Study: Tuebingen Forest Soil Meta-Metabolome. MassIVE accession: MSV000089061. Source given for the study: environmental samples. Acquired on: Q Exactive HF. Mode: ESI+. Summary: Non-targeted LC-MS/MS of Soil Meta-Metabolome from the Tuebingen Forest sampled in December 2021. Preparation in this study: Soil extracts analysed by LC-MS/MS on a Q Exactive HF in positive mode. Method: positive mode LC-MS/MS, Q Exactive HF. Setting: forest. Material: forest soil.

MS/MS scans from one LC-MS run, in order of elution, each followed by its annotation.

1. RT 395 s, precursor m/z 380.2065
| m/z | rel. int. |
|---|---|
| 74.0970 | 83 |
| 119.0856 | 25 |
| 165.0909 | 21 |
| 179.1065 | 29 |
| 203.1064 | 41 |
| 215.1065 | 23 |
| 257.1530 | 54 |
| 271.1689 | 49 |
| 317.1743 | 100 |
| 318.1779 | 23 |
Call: Ion formula C20H30NO6+; adduct and structure open.
Assigned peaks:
317.1743 C19H25O4+ loss of CH5NO2
271.1689 C18H23O2+ loss of C2H7NO4
257.1530 C17H21O2+ loss of C3H9NO4
215.1065 C14H15O2+ loss of C6H15NO4
203.1064 C13H15O2+ loss of C7H15NO4
179.1065 C11H15O2+
165.0909 C10H13O2+
119.0856 C9H11+

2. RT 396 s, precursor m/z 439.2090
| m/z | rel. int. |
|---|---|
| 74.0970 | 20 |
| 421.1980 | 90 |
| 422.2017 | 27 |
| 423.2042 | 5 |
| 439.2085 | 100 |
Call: Ion C24H32NaO6+, likely [M+Na]+ of C24H32O6; structure open.
Assigned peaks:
439.2085 C24H32NaO6+ precursor
421.1980 C24H30NaO5+ loss of H2O

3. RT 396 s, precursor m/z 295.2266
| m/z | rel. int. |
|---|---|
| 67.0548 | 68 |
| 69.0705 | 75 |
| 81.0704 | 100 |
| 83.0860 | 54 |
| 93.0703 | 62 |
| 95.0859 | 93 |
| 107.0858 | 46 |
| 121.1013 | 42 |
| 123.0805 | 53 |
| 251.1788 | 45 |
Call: Ion formula C18H31O3+; adduct and structure open.
Assigned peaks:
123.0805 C8H11O+ loss of C10H20O2
107.0858 C8H11+ loss of C10H20O3
95.0859 C7H11+
93.0703 C7H9+
83.0860 C6H11+
81.0704 C6H9+
69.0705 C5H9+
67.0548 C5H7+

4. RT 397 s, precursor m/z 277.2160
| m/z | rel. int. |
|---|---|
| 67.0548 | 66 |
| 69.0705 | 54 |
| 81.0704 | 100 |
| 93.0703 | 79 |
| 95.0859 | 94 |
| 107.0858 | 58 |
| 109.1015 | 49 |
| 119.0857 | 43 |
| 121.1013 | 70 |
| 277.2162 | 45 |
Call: Ion formula C18H29O2+; adduct and structure open.
Assigned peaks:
277.2162 C18H29O2+ precursor
119.0857 C9H11+ loss of C9H18O2
109.1015 C8H13+ loss of C10H16O2
107.0858 C8H11+ loss of C10H18O2
95.0859 C7H11+ loss of C11H18O2
93.0703 C7H9+ loss of C11H20O2
81.0704 C6H9+ loss of C12H20O2
69.0705 C5H9+
67.0548 C5H7+

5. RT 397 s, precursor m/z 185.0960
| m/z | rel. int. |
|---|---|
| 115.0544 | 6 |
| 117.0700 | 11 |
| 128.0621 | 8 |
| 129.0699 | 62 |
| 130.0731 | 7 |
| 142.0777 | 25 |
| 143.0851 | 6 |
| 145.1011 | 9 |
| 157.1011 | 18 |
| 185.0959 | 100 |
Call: Ion formula C13H13O+; adduct and structure open.
Assigned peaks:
185.0959 C13H13O+ precursor
143.0851 C11H11+ loss of C2H2O
142.0777 C11H10+•
129.0699 C10H9+ loss of C3H4O
128.0621 C10H8+•
117.0700 C9H9+ loss of C4H4O
115.0544 C9H7+ loss of C4H6O

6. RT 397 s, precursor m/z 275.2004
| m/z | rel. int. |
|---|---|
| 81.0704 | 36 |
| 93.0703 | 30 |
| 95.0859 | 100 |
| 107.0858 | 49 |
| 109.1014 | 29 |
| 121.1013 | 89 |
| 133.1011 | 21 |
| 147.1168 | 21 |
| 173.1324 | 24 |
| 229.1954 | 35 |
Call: Ion formula C18H27O2+; adduct and structure open.
Assigned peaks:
229.1954 C17H25+ loss of CH2O2
109.1014 C8H13+ loss of C10H14O2
107.0858 C8H11+ loss of C10H16O2
95.0859 C7H11+ loss of C11H16O2
93.0703 C7H9+ loss of C11H18O2
81.0704 C6H9+ loss of C12H18O2

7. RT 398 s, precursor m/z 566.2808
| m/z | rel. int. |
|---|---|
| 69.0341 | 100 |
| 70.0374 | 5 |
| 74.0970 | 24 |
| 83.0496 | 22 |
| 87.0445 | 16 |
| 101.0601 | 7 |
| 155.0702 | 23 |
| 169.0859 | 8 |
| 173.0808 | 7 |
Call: Ion formula C25H44NO13+; adduct and structure open. Class: Carboxylic acids and derivatives.
Assigned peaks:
173.0808 C8H13O4+
169.0859 C9H13O3+
155.0702 C8H11O3+
101.0601 C5H9O2+
87.0445 C4H7O2+
83.0496 C5H7O+
69.0341 C4H5O+

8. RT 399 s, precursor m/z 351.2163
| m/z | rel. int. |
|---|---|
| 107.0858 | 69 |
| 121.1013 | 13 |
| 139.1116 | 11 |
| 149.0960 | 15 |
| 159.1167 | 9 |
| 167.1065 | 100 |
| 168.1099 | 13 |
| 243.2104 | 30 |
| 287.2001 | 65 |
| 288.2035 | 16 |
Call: Ion C20H31O5+, likely [M+H]+ of C20H30O5; structure open.
Assigned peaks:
287.2001 C19H27O2+ loss of CH2O2 + H2O
243.2104 C18H27+ loss of C2H4O5
167.1065 C10H15O2+ loss of C10H16O3
139.1116 C9H15O+
107.0858 C8H11+

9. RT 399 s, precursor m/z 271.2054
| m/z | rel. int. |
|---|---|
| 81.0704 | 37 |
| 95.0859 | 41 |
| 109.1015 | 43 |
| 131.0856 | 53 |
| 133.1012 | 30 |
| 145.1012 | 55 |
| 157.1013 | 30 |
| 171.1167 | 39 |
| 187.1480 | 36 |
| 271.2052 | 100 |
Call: Ion formula C19H27O+; adduct and structure open.
Assigned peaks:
271.2052 C19H27O+ precursor
187.1480 C14H19+ loss of C5H8O
109.1015 C8H13+ loss of C11H14O
95.0859 C7H11+ loss of C12H16O
81.0704 C6H9+ loss of C13H18O

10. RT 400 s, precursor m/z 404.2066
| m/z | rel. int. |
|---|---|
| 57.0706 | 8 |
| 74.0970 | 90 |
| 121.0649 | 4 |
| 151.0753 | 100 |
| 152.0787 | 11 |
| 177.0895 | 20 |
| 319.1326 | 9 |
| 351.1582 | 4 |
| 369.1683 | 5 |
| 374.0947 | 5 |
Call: Ion formula C22H30NO6+; adduct and structure open.
Assigned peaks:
319.1326 C21H19O3+ loss of CH11NO3
151.0753 C9H11O2+
121.0649 C8H9O+
57.0706 C4H9+

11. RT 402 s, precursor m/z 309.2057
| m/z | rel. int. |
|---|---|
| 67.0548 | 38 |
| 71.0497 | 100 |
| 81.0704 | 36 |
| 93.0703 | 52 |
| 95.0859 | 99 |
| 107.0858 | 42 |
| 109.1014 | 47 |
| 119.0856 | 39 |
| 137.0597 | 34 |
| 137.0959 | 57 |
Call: Ion formula C18H29O4+; adduct and structure open.
Assigned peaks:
137.0959 C9H13O+ loss of C9H16O3
137.0597 C8H9O2+ loss of C10H20O2
119.0856 C9H11+ loss of C9H18O4
109.1014 C8H13+
107.0858 C8H11+
95.0859 C7H11+
93.0703 C7H9+
81.0704 C6H9+
71.0497 C4H7O+
67.0548 C5H7+

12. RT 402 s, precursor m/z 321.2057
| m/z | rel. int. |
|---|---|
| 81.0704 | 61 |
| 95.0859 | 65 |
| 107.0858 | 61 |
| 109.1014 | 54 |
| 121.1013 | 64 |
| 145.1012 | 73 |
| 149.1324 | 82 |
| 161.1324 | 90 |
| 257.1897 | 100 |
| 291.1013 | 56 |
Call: Ion C19H29O4+, likely [M+H]+ of C19H28O4; structure open.
Assigned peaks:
257.1897 C18H25O+ loss of CH2O2 + H2O
161.1324 C12H17+ loss of C7H12O4
149.1324 C11H17+ loss of C8H12O4
109.1014 C8H13+
107.0858 C8H11+
95.0859 C7H11+
81.0704 C6H9+
